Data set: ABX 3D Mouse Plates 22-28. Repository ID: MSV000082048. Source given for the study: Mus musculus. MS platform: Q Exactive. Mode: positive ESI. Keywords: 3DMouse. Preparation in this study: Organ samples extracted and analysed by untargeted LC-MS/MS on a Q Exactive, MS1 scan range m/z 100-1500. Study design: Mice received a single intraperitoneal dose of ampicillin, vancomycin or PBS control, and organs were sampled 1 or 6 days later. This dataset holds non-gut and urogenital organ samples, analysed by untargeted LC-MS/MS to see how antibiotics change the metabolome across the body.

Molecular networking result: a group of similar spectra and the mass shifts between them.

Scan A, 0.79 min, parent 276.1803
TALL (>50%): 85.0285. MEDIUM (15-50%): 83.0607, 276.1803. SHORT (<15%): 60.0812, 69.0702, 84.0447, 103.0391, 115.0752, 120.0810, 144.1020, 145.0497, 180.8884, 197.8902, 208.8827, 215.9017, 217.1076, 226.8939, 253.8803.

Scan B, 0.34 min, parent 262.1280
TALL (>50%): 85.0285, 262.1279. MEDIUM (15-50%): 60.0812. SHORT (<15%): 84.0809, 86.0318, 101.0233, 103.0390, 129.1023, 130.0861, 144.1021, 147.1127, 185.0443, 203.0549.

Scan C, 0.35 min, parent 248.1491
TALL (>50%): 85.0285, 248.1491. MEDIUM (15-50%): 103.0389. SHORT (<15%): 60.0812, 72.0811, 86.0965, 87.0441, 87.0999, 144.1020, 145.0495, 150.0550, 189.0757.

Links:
B = C +O -H2 (13.9789)
A = C +C2H4 (28.0312)

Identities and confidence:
C: The precursor loses C3H9N (trimethylamine) to 189.0757. Characteristic ions: 85.0285 acylcarnitine marker. C11H21NO5, seen as [M+H]+: CAR 4:0;O. The places of the oxygens and of any double bond are not determined. Compound class: acylcarnitine.
B: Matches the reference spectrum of CAR 4:1;O2: C11H19NO6, ion [M+H]+. Class: acylcarnitine.
A: Level 3: CAR 6:0;O | C13H25NO5 | [M+H]+.
